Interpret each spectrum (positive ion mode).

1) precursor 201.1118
moz:79.0541 relInt:29 ion:C6H7+ / moz:93.0697 relInt:30 ion:C7H9+ / moz:109.1010 relInt:19 ion:C8H13+ (C2H4O4 lost) / moz:119.0853 relInt:28 ion:C9H11+ (CH6O4 lost) / moz:121.1010 relInt:24 ion:C9H13+ (CH4O4 lost) / moz:137.0959 relInt:27 ion:C9H13O+ (CH2O2 + H2O lost) / moz:145.1009 relInt:26 / moz:147.0802 relInt:26 ion:C10H11O+ (3 H2O lost) / moz:154.0941 relInt:26 / moz:158.0525 relInt:62 / moz:165.0907 relInt:100 ion:C10H13O2+ (2 H2O lost) / moz:182.0892 relInt:22 / moz:183.1019 relInt:63 ion:C10H15O3+ (H2O lost) / moz:201.1126 relInt:55 ion:precursor
Interpretation: Likely formula C10H16O4 ([M+H]+, ion C10H17O4+). Confidence 0.94. RT 4.4 min.

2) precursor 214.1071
moz:57.0701 relInt:10 ion:C4H9+ / moz:67.0542 relInt:8 ion:C5H7+ / moz:69.0698 relInt:8 ion:C5H9+ / moz:81.0697 relInt:21 ion:C6H9+ / moz:83.0853 relInt:9 ion:C6H11+ / moz:85.0646 relInt:14 ion:C5H9O+ / moz:95.0853 relInt:42 ion:C7H11+ / moz:109.1010 relInt:10 ion:C8H13+ / moz:155.0699 relInt:14 ion:C8H11O3+ (C2H5NO lost) / moz:161.1321 relInt:24 / moz:172.0964 relInt:100 ion:C8H14NO3+ (C2H2O lost) / moz:179.1427 relInt:14 / moz:197.1531 relInt:6 / moz:214.1070 relInt:22 ion:precursor
Interpretation: The ion is C10H16NO4+. Confidence 1.00. RT 4.5 min.

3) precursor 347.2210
moz:109.1010 relInt:20 ion:C8H13+ / moz:163.0723 relInt:62 / moz:189.1633 relInt:28 ion:C14H21+ / moz:209.1320 relInt:21 / moz:211.1476 relInt:21 ion:C16H19+ / moz:239.1426 relInt:43 / moz:241.1218 relInt:47 / moz:255.1375 relInt:34 / moz:265.1942 relInt:25 ion:C20H25+ (CH6O4 lost) / moz:283.2052 relInt:22 ion:C20H27O+ (CH2O2 + H2O lost) / moz:293.1886 relInt:49 ion:C21H25O+ (3 H2O lost) / moz:311.1997 relInt:76 ion:C21H27O2+ (2 H2O lost) / moz:329.2102 relInt:72 ion:C21H29O3+ (H2O lost) / moz:347.2207 relInt:100 ion:precursor
Interpretation: The ion is C21H31O4+. Confidence 1.00. RT 4.5 min.

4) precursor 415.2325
moz:58.0653 relInt:100 ion:C3H8N+ / moz:132.0805 relInt:11 ion:C9H10N+ / moz:171.1488 relInt:23 ion:C9H19N2O+ / moz:189.1019 relInt:15 ion:C11H13N2O+ / moz:199.1438 relInt:15 ion:C10H19N2O2+ / moz:217.0969 relInt:15 ion:C12H13N2O2+ / moz:238.1545 relInt:11 ion:C12H20N3O2+ / moz:256.1803 relInt:23 ion:C16H22N3+ / moz:302.1494 relInt:15 ion:C16H20N3O3+ / moz:312.1699 relInt:53 ion:C18H22N3O2+ / moz:313.1732 relInt:7 / moz:330.1803 relInt:13 ion:C18H24N3O3+ (C4H7NO lost) / moz:358.2117 relInt:9 ion:C20H28N3O3+ (C2H3NO lost) / moz:415.2344 relInt:21 ion:precursor
Interpretation: Putatively Tentoxin (C22H30N4O4, [M+H]+): CC(C)CC1NC(=O)C(C)N(C)C(=O)CNC(=O)C(=Cc2ccccc2)N(C)C1=O Isomers are not excluded. Class: Carboxylic acids and derivatives. RT 4.5 min.

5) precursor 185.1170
moz:57.0701 relInt:9 ion:C4H9+ / moz:67.0542 relInt:22 ion:C5H7+ / moz:79.0541 relInt:13 ion:C6H7+ / moz:81.0697 relInt:80 ion:C6H9+ / moz:93.0697 relInt:18 ion:C7H9+ (C3H8O3 lost) / moz:102.0912 relInt:8 / moz:121.1009 relInt:100 ion:C9H13+ (CH2O2 + H2O lost) / moz:123.1165 relInt:29 ion:C9H15+ (CH2O3 lost) / moz:125.0594 relInt:18 ion:C7H9O2+ (C3H8O lost) / moz:139.0751 relInt:10 ion:C8H11O2+ (C2H6O lost) / moz:139.1115 relInt:9 ion:C9H15O+ (CH2O2 lost) / moz:149.0958 relInt:24 ion:C10H13O+ (2 H2O lost) / moz:167.1063 relInt:69 ion:C10H15O2+ (H2O lost) / moz:185.1167 relInt:78 ion:precursor
Interpretation: Likely formula C10H16O3 ([M+H]+, ion C10H17O3+). Confidence 0.94. RT 4.6 min.

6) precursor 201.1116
moz:79.0531 relInt:27 ion:C6H7+ / moz:93.0697 relInt:28 ion:C7H9+ / moz:109.1010 relInt:18 ion:C8H13+ (C2H4O4 lost) / moz:119.0853 relInt:28 ion:C9H11+ (CH6O4 lost) / moz:121.1009 relInt:24 ion:C9H13+ (CH4O4 lost) / moz:137.0959 relInt:26 ion:C9H13O+ (CH2O2 + H2O lost) / moz:147.0801 relInt:26 ion:C10H11O+ (3 H2O lost) / moz:154.0941 relInt:23 / moz:157.0473 relInt:21 / moz:158.0524 relInt:60 / moz:165.0907 relInt:100 ion:C10H13O2+ (2 H2O lost) / moz:182.0891 relInt:20 / moz:183.1018 relInt:63 ion:C10H15O3+ (H2O lost) / moz:201.1124 relInt:56 ion:precursor
Interpretation: Likely formula C10H16O4 ([M+H]+, ion C10H17O4+). Confidence 0.95. RT 4.6 min.

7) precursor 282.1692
moz:88.0391 relInt:100 ion:C3H6NO2+ / moz:95.0853 relInt:24 ion:C7H11+ / moz:107.0853 relInt:7 ion:C8H11+ / moz:109.1010 relInt:12 ion:C8H13+ / moz:111.0802 relInt:23 ion:C7H11O+ / moz:123.0802 relInt:30 ion:C8H11O+ / moz:123.1165 relInt:10 ion:C9H15+ / moz:125.0959 relInt:37 ion:C8H13O+ / moz:142.0860 relInt:15 ion:C7H12NO2+ / moz:149.1321 relInt:10 ion:C11H17+ / moz:165.1271 relInt:75 ion:C11H17O+ / moz:167.1427 relInt:49 ion:C11H19O+ / moz:177.0880 relInt:15 / moz:282.1693 relInt:84 ion:precursor
Interpretation: The ion is C15H24NO4+. Class: Carboxylic acids and derivatives. Confidence 0.99. RT 4.6 min.

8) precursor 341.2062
moz:55.0544 relInt:11 ion:C4H7+ / moz:90.0548 relInt:15 ion:C3H8NO2+ / moz:97.1010 relInt:82 ion:C7H13+ / moz:125.0958 relInt:100 ion:C8H13O+ / moz:127.0499 relInt:10 ion:C5H7N2O2+ / moz:128.0703 relInt:21 ion:C6H10NO2+ / moz:167.1427 relInt:16 ion:C11H19O+ / moz:169.1583 relInt:12 ion:C11H21O+ / moz:173.0553 relInt:9 ion:C6H9N2O4+ / moz:197.0917 relInt:14 ion:C9H13N2O3+ / moz:224.1640 relInt:27 ion:C13H22NO2+ / moz:252.1589 relInt:82 ion:C14H22NO3+ (C3H7NO2 lost) / moz:270.1694 relInt:14 ion:C14H24NO4+ (C3H5NO lost) / moz:341.2072 relInt:9 ion:precursor
Interpretation: Best ion formula, uncertain: C17H29N2O5+. Confidence 0.81. RT 4.6 min.

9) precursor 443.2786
moz:121.0645 relInt:18 ion:C8H9O+ / moz:123.0801 relInt:14 ion:C8H11O+ / moz:179.1062 relInt:13 ion:C11H15O2+ / moz:227.1425 relInt:14 ion:C16H19O+ / moz:265.1584 relInt:13 ion:C19H21O+ / moz:283.1687 relInt:21 ion:C19H23O2+ / moz:311.1999 relInt:15 ion:C21H27O2+ / moz:329.2104 relInt:13 ion:C21H29O3+ / moz:389.2458 relInt:12 ion:C27H33O2+ (3 H2O lost) / moz:407.2566 relInt:69 ion:C27H35O3+ (2 H2O lost) / moz:408.2602 relInt:13 / moz:425.2671 relInt:100 ion:C27H37O4+ (H2O lost) / moz:426.2710 relInt:18 / moz:443.2775 relInt:72 ion:precursor
Interpretation: The ion is C27H39O5+. Confidence 1.00. RT 4.7 min.

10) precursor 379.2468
moz:95.0490 relInt:60 ion:C6H7O+ / moz:109.1010 relInt:47 ion:C8H13+ / moz:119.0853 relInt:69 ion:C9H11+ / moz:121.1009 relInt:58 ion:C9H13+ / moz:123.0438 relInt:93 ion:C7H7O2+ / moz:145.1009 relInt:39 ion:C11H13+ / moz:147.1165 relInt:41 ion:C11H15+ / moz:155.0700 relInt:50 ion:C8H11O3+ / moz:189.1633 relInt:79 ion:C14H21+ / moz:325.1796 relInt:47 / moz:343.1888 relInt:49 / moz:343.2266 relInt:83 ion:C22H31O3+ (2 H2O lost) / moz:361.2370 relInt:74 ion:C22H33O4+ (H2O lost) / moz:379.2456 relInt:100 ion:precursor
Interpretation: The ion is C22H35O5+. Class: Prenol lipids. Confidence 1.00. RT 4.7 min.

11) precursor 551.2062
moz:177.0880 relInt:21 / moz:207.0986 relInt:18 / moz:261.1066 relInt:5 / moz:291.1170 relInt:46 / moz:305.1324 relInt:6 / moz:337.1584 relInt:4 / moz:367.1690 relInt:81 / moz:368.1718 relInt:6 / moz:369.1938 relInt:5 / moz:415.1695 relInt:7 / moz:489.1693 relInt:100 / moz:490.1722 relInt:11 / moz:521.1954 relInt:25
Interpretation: Unknown. RT 4.7 min.

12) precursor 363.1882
moz:195.0372 relInt:2 ion:C6H8N2NaO4+ / moz:292.1512 relInt:19 ion:C14H23NNaO4+ (C3H5NO lost) / moz:293.1546 relInt:2 / moz:363.1880 relInt:100 ion:precursor
Interpretation: Likely formula C17H28N2O5 ([M+Na]+, ion C17H28N2NaO5+). Class: Carboxylic acids and derivatives. Confidence 0.93. RT 4.7 min.
Chance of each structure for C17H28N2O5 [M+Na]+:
CCCCCCC=CC=C(CCCC(=O)NC(C)C(=O)O)[N+](=O)[O-] (in silico) (0.14)
CC(NC(=O)C(N)CC(=O)OC1C2(C)CCC(C2)C1(C)C)C(=O)O (0.03)
something else (0.83)

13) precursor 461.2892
moz:85.0647 relInt:32 ion:C5H9O+ / moz:97.0646 relInt:16 ion:C6H9O+ / moz:113.0594 relInt:24 ion:C6H9O2+ / moz:165.0543 relInt:49 ion:C9H9O3+ / moz:179.0699 relInt:45 ion:C10H11O3+ / moz:265.1581 relInt:24 / moz:267.1742 relInt:19 ion:C19H23O+ / moz:269.1894 relInt:16 ion:C19H25O+ / moz:283.1693 relInt:25 ion:C19H23O2+ / moz:285.1844 relInt:20 ion:C19H25O2+ / moz:407.2568 relInt:45 ion:C27H35O3+ (3 H2O lost) / moz:425.2672 relInt:68 ion:C27H37O4+ (2 H2O lost) / moz:443.2772 relInt:69 ion:C27H39O5+ (H2O lost) / moz:461.2892 relInt:100 ion:precursor
Interpretation: The ion is C27H41O6+. Confidence 1.00. RT 4.7 min.

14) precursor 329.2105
moz:95.0853 relInt:16 ion:C7H11+ / moz:107.0853 relInt:16 ion:C8H11+ / moz:109.1010 relInt:22 ion:C8H13+ / moz:119.0853 relInt:16 ion:C9H11+ / moz:145.1009 relInt:21 ion:C11H13+ / moz:209.1320 relInt:20 ion:C16H17+ / moz:211.1476 relInt:22 ion:C16H19+ / moz:223.1476 relInt:27 ion:C17H19+ / moz:227.1425 relInt:35 ion:C16H19O+ / moz:239.1425 relInt:21 ion:C17H19O+ (C4H10O2 lost) / moz:265.1944 relInt:22 ion:C20H25+ (CH2O2 + H2O lost) / moz:293.1891 relInt:31 ion:C21H25O+ (2 H2O lost) / moz:311.1996 relInt:38 ion:C21H27O2+ (H2O lost) / moz:329.2102 relInt:100 ion:precursor
Interpretation: The ion is C21H29O3+. Confidence 1.00. RT 4.7 min.

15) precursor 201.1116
moz:79.0541 relInt:29 ion:C6H7+ / moz:93.0697 relInt:29 ion:C7H9+ / moz:109.1010 relInt:18 ion:C8H13+ (C2H4O4 lost) / moz:119.0853 relInt:26 ion:C9H11+ (CH6O4 lost) / moz:121.1009 relInt:23 ion:C9H13+ (CH4O4 lost) / moz:137.0958 relInt:29 ion:C9H13O+ (CH2O2 + H2O lost) / moz:147.0801 relInt:25 ion:C10H11O+ (3 H2O lost) / moz:154.0941 relInt:23 / moz:157.0492 relInt:23 ion:C7H9O4+ (C3H8 lost) / moz:158.0525 relInt:61 / moz:165.0907 relInt:100 ion:C10H13O2+ (2 H2O lost) / moz:182.0892 relInt:21 / moz:183.1017 relInt:71 ion:C10H15O3+ (H2O lost) / moz:201.1124 relInt:56 ion:precursor
Interpretation: Likely formula C10H16O4 ([M+H]+, ion C10H17O4+). Confidence 0.95. RT 4.8 min.

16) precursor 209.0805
moz:57.0701 relInt:4 ion:C4H9+ / moz:81.0697 relInt:4 ion:C6H9+ / moz:84.9595 relInt:9 / moz:85.0646 relInt:6 ion:C5H9O+ / moz:121.1009 relInt:4 ion:C9H13+ (C2O4 lost) / moz:143.9965 relInt:4 / moz:154.0495 relInt:10 / moz:163.0749 relInt:16 ion:C10H11O2+ (CH2O2 lost) / moz:163.1113 relInt:4 / moz:167.1063 relInt:10 / moz:181.0857 relInt:11 ion:C10H13O3+ (CO lost) / moz:191.0699 relInt:47 ion:C11H11O3+ (H2O lost) / moz:194.0571 relInt:4 / moz:209.0802 relInt:100 ion:precursor
Interpretation: Likely formula C11H12O4 ([M+H]+, ion C11H13O4+). Confidence 0.82. RT 4.8 min.
Chance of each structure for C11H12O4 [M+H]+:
6-Methoxymellein, COc1cc(O)c2c(c1)CC(C)OC2=O (0.06)
Monaschromone, Cc1c(O)cc2c(c1O)C(=O)OC(C)C2 (0.04)
2,4-dihydroxy-3-methyl-6-(2-oxopropyl)benzaldehyde, CC(=O)Cc1cc(O)c(C)c(O)c1C=O (0.03)
something else (0.87)

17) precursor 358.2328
moz:90.0548 relInt:8 ion:C3H8NO2+ / moz:97.1010 relInt:42 ion:C7H13+ / moz:125.0959 relInt:60 ion:C8H13O+ / moz:128.0703 relInt:13 ion:C6H10NO2+ / moz:167.1427 relInt:9 ion:C11H19O+ / moz:169.1583 relInt:13 ion:C11H21O+ / moz:177.0518 relInt:16 / moz:197.0916 relInt:10 ion:C9H13N2O3+ / moz:203.1039 relInt:13 / moz:224.1641 relInt:21 ion:C13H22NO2+ / moz:252.1589 relInt:100 ion:C14H22NO3+ / moz:253.1626 relInt:9 / moz:270.1694 relInt:18 ion:C14H24NO4+ (C3H8N2O lost) / moz:341.2061 relInt:53 ion:C17H29N2O5+ (NH3 lost)
Interpretation: Likely formula C17H28N2O5 ([M+NH4]+, ion C17H32N3O5+). Class: Carboxylic acids and derivatives. Confidence 0.83. RT 4.8 min.

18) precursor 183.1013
moz:123.0438 relInt:15 ion:C7H7O2+ (C3H8O lost) / moz:141.0543 relInt:100 ion:C7H9O3+ (C3H6 lost) / moz:142.0577 relInt:5 / moz:165.0906 relInt:16 ion:C10H13O2+ (H2O lost) / moz:183.1012 relInt:44 ion:precursor
Interpretation: The ion is C10H15O3+. Confidence 1.00. RT 4.8 min.

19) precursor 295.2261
moz:67.0542 relInt:36 ion:C5H7+ / moz:71.0855 relInt:41 ion:C5H11+ / moz:81.0698 relInt:39 ion:C6H9+ / moz:93.0697 relInt:36 ion:C7H9+ / moz:95.0854 relInt:41 ion:C7H11+ / moz:99.0803 relInt:42 ion:C6H11O+ / moz:107.0854 relInt:32 ion:C8H11+ / moz:109.1010 relInt:36 ion:C8H13+ / moz:111.0803 relInt:26 ion:C7H11O+ / moz:121.1010 relInt:35 ion:C9H13+ / moz:135.1167 relInt:26 ion:C10H15+ / moz:151.1116 relInt:35 ion:C10H15O+ / moz:179.1428 relInt:29 ion:C12H19O+ / moz:277.2159 relInt:100 ion:C18H29O2+ (H2O lost)
Interpretation: The ion is C18H31O3+. Class: Fatty Acyls. Confidence 1.00. RT 4.8 min.

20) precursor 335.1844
moz:95.0490 relInt:46 ion:C6H7O+ / moz:121.1010 relInt:27 ion:C9H13+ / moz:123.0438 relInt:67 ion:C7H7O2+ / moz:155.0700 relInt:33 ion:C8H11O3+ / moz:161.0958 relInt:29 ion:C11H13O+ / moz:163.1114 relInt:75 ion:C11H15O+ / moz:181.1220 relInt:48 ion:C11H17O2+ / moz:239.1427 relInt:28 ion:C17H19O+ (C2H8O4 lost) / moz:257.1531 relInt:39 ion:C17H21O2+ (C2H6O3 lost) / moz:267.1374 relInt:49 ion:C18H19O2+ (CH8O3 lost) / moz:285.1480 relInt:48 ion:C18H21O3+ (CH6O2 lost) / moz:303.1582 relInt:22 ion:C18H23O4+ (CH4O lost) / moz:317.1742 relInt:45 ion:C19H25O4+ (H2O lost) / moz:335.1840 relInt:100 ion:precursor
Interpretation: The ion is C19H27O5+. Confidence 1.00. RT 4.8 min.

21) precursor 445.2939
moz:67.0542 relInt:19 ion:C5H7+ / moz:85.0646 relInt:71 ion:C5H9O+ / moz:97.0646 relInt:34 ion:C6H9O+ / moz:113.0594 relInt:45 ion:C6H9O2+ / moz:159.1165 relInt:16 ion:C12H15+ / moz:171.1164 relInt:18 ion:C13H15+ / moz:267.1738 relInt:36 ion:C19H23O+ / moz:285.1842 relInt:93 ion:C19H25O2+ / moz:303.1948 relInt:67 ion:C19H27O3+ / moz:315.2311 relInt:23 ion:C21H31O2+ / moz:390.0703 relInt:20 / moz:409.2723 relInt:58 ion:C27H37O3+ (2 H2O lost) / moz:427.2828 relInt:57 ion:C27H39O4+ (H2O lost) / moz:445.2940 relInt:100 ion:precursor
Interpretation: The ion is C27H41O5+. Confidence 1.00. RT 4.9 min.

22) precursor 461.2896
moz:85.0647 relInt:47 ion:C5H9O+ / moz:113.0595 relInt:38 ion:C6H9O2+ / moz:123.0802 relInt:15 ion:C8H11O+ / moz:151.0387 relInt:19 ion:C8H7O3+ / moz:237.0390 relInt:25 ion:C11H9O6+ / moz:283.1692 relInt:23 ion:C19H23O2+ / moz:313.2155 relInt:26 ion:C21H29O2+ / moz:385.2371 relInt:16 ion:C24H33O4+ (C3H8O2 lost) / moz:389.2461 relInt:15 ion:C27H33O2+ (H8O4 lost) / moz:407.2571 relInt:53 ion:C27H35O3+ (3 H2O lost) / moz:425.2675 relInt:97 ion:C27H37O4+ (2 H2O lost) / moz:426.2708 relInt:16 / moz:443.2776 relInt:71 ion:C27H39O5+ (H2O lost) / moz:461.2894 relInt:100 ion:precursor
Interpretation: The ion is C27H41O6+. Confidence 1.00. RT 4.9 min.

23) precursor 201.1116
moz:79.0532 relInt:28 ion:C6H7+ / moz:93.0697 relInt:29 ion:C7H9+ / moz:109.1010 relInt:18 ion:C8H13+ (C2H4O4 lost) / moz:119.0853 relInt:26 ion:C9H11+ (CH6O4 lost) / moz:121.1009 relInt:24 ion:C9H13+ (CH4O4 lost) / moz:137.0959 relInt:28 ion:C9H13O+ (CH2O2 + H2O lost) / moz:145.1009 relInt:18 / moz:147.0801 relInt:26 ion:C10H11O+ (3 H2O lost) / moz:154.0941 relInt:21 / moz:158.0526 relInt:55 / moz:165.0907 relInt:100 ion:C10H13O2+ (2 H2O lost) / moz:182.0892 relInt:18 / moz:183.1018 relInt:65 ion:C10H15O3+ (H2O lost) / moz:201.1126 relInt:56 ion:precursor
Interpretation: Likely formula C10H16O4 ([M+H]+, ion C10H17O4+). Confidence 0.95. RT 5.0 min.

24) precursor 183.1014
moz:123.0438 relInt:15 ion:C7H7O2+ (C3H8O lost) / moz:141.0543 relInt:100 ion:C7H9O3+ (C3H6 lost) / moz:142.0578 relInt:5 / moz:165.0907 relInt:15 ion:C10H13O2+ (H2O lost) / moz:183.1013 relInt:44 ion:precursor
Interpretation: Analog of 2-Methyl-5-(prop-1-en-2-yl)cyclohex-3-enone (C=C(C)C1C=CC(C)C(=O)C1); mass difference +31.9898, +O2. So [M+H]+ of C10H14O3. Reads as two more oxygens. The scaffold is a hypothesis. May be an in-source fragment of scan 23. RT 5.0 min.

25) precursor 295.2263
moz:67.0542 relInt:35 ion:C5H7+ / moz:71.0855 relInt:42 ion:C5H11+ / moz:81.0698 relInt:41 ion:C6H9+ / moz:93.0698 relInt:33 ion:C7H9+ / moz:95.0853 relInt:39 ion:C7H11+ / moz:97.1010 relInt:25 ion:C7H13+ / moz:99.0803 relInt:39 ion:C6H11O+ / moz:107.0854 relInt:33 ion:C8H11+ / moz:109.1010 relInt:45 ion:C8H13+ / moz:121.1010 relInt:30 ion:C9H13+ / moz:135.1166 relInt:27 ion:C10H15+ / moz:151.1115 relInt:24 ion:C10H15O+ / moz:277.2158 relInt:100 ion:C18H29O2+ (H2O lost) / moz:295.2269 relInt:86 ion:precursor
Interpretation: The ion is C18H31O3+. Confidence 1.00. RT 5.0 min.

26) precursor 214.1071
moz:57.0701 relInt:11 ion:C4H9+ / moz:81.0698 relInt:4 ion:C6H9+ / moz:85.0646 relInt:7 ion:C5H9O+ / moz:86.0962 relInt:4 ion:C5H12N+ / moz:155.0337 relInt:4 ion:C7H7O4+ (C3H9N lost) / moz:155.0700 relInt:13 ion:C8H11O3+ (C2H5NO lost) / moz:172.0965 relInt:100 ion:C8H14NO3+ (C2H2O lost) / moz:173.0998 relInt:5 / moz:214.1069 relInt:21 ion:precursor
Interpretation: The ion is C10H16NO4+. Confidence 1.00. RT 5.0 min.

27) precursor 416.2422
moz:58.0653 relInt:31 ion:C3H8N+ / moz:84.0442 relInt:35 ion:C4H6NO+ / moz:102.0548 relInt:29 ion:C4H8NO2+ / moz:152.0340 relInt:48 ion:C7H6NO3+ / moz:166.0859 relInt:31 ion:C9H12NO2+ / moz:170.0445 relInt:32 ion:C7H8NO4+ / moz:173.1321 relInt:45 ion:C13H17+ / moz:188.0550 relInt:100 ion:C7H10NO5+ / moz:210.1122 relInt:65 ion:C11H16NO3+ / moz:229.1947 relInt:32 ion:C17H25+ / moz:370.2369 relInt:62 ion:C23H32NO3+ (CH2O2 lost) / moz:380.2205 relInt:36 ion:C24H30NO3+ (2 H2O lost) / moz:398.2314 relInt:56 ion:C24H32NO4+ (H2O lost) / moz:416.2413 relInt:54 ion:precursor
Interpretation: Likely formula C24H33NO5 ([M+H]+, ion C24H34NO5+). Confidence 0.98. RT 5.0 min.

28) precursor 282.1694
moz:88.0391 relInt:100 ion:C3H6NO2+ / moz:95.0854 relInt:27 ion:C7H11+ / moz:109.1010 relInt:15 ion:C8H13+ / moz:111.0802 relInt:23 ion:C7H11O+ / moz:123.0802 relInt:35 ion:C8H11O+ / moz:125.0959 relInt:39 ion:C8H13O+ / moz:142.0860 relInt:15 ion:C7H12NO2+ / moz:149.1322 relInt:12 ion:C11H17+ / moz:162.1274 relInt:29 ion:C11H16N+ / moz:165.1271 relInt:88 ion:C11H17O+ / moz:167.1427 relInt:51 ion:C11H19O+ / moz:177.0879 relInt:13 / moz:263.1791 relInt:20 / moz:282.1694 relInt:95 ion:precursor
Interpretation: The ion is C15H24NO4+. Class: Carboxylic acids and derivatives. Confidence 0.99. RT 5.1 min.

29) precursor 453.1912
moz:57.0701 relInt:18 ion:C4H9+ / moz:91.0540 relInt:21 ion:C7H7+ / moz:105.0697 relInt:16 ion:C8H9+ / moz:119.0489 relInt:14 ion:C8H7O+ / moz:119.0853 relInt:11 ion:C9H11+ / moz:133.0647 relInt:10 ion:C9H9O+ / moz:133.1009 relInt:41 ion:C10H13+ / moz:137.0959 relInt:14 ion:C9H13O+ / moz:161.0957 relInt:37 ion:C11H13O+ / moz:275.0909 relInt:100 ion:C15H15O5+ / moz:276.0940 relInt:9 / moz:329.0980 relInt:10 / moz:362.1225 relInt:12 / moz:453.1890 relInt:18 ion:precursor
Interpretation: The ion is C26H29O7+. Confidence 0.99. RT 5.1 min.

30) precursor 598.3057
moz:71.0854 relInt:44 ion:C5H11+ / moz:97.0282 relInt:5 ion:C5H5O2+ / moz:99.0801 relInt:100 ion:C6H11O+ / moz:109.0281 relInt:13 ion:C6H5O2+ / moz:127.0386 relInt:18 ion:C6H7O3+ / moz:285.1324 relInt:24 ion:C14H21O6+
Interpretation: Likely formula C26H44O14 ([M+NH4]+, ion C26H48NO14+). Class: Saccharolipids. Confidence 1.00. RT 5.1 min.

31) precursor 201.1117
moz:79.0532 relInt:28 ion:C6H7+ / moz:93.0697 relInt:27 ion:C7H9+ / moz:109.1010 relInt:18 ion:C8H13+ (C2H4O4 lost) / moz:119.0853 relInt:26 ion:C9H11+ (CH6O4 lost) / moz:121.1009 relInt:25 ion:C9H13+ (CH4O4 lost) / moz:137.0959 relInt:25 ion:C9H13O+ (CH2O2 + H2O lost) / moz:147.0802 relInt:28 ion:C10H11O+ (3 H2O lost) / moz:154.0941 relInt:21 / moz:157.0482 relInt:22 / moz:158.0526 relInt:58 / moz:165.0907 relInt:100 ion:C10H13O2+ (2 H2O lost) / moz:182.0892 relInt:18 / moz:183.1017 relInt:63 ion:C10H15O3+ (H2O lost) / moz:201.1126 relInt:57 ion:precursor
Interpretation: Likely formula C10H16O4 ([M+H]+, ion C10H17O4+). Confidence 0.95. RT 5.1 min.

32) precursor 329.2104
moz:107.0853 relInt:13 ion:C8H11+ / moz:133.1009 relInt:12 ion:C10H13+ / moz:145.1009 relInt:13 ion:C11H13+ / moz:159.1165 relInt:13 ion:C12H15+ / moz:163.0724 relInt:13 / moz:177.0882 relInt:13 / moz:209.1321 relInt:14 ion:C16H17+ / moz:211.1475 relInt:13 ion:C16H19+ / moz:223.1477 relInt:15 ion:C17H19+ / moz:227.1427 relInt:12 ion:C16H19O+ / moz:265.1945 relInt:19 ion:C20H25+ (CH2O2 + H2O lost) / moz:293.1884 relInt:20 ion:C21H25O+ (2 H2O lost) / moz:311.1996 relInt:31 ion:C21H27O2+ (H2O lost) / moz:329.2101 relInt:100 ion:precursor
Interpretation: The ion is C21H29O3+. Confidence 1.00. RT 5.2 min.

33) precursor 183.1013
moz:123.0437 relInt:11 ion:C7H7O2+ (C3H8O lost) / moz:141.0543 relInt:100 ion:C7H9O3+ (C3H6 lost) / moz:142.0580 relInt:5 / moz:165.0906 relInt:14 ion:C10H13O2+ (H2O lost) / moz:183.1012 relInt:45 ion:precursor
Interpretation: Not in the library, but it fragments like 2-Methyl-5-(prop-1-en-2-yl)cyclohex-3-enone (C=C(C)C1C=CC(C)C(=O)C1) offset by +31.9898 = +O2. Ion C10H15O3+, neutral C10H14O3. Most simply two more oxygens, position undetermined. The formula is firmer than the structure. Possibly an in-source product of scan 31. RT 5.2 min.

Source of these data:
Organism or sample type: Alternaria
Mass spectrometer: Q Exactive
Study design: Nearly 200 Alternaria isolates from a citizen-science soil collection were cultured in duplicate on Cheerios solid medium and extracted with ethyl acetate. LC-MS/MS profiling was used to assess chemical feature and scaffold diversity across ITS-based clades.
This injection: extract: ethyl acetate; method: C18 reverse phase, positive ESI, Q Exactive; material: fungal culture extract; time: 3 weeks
Study: Chemical and Genetic Fungal Diversity
Keywords: LCMS, ALTERNARIA
Accession: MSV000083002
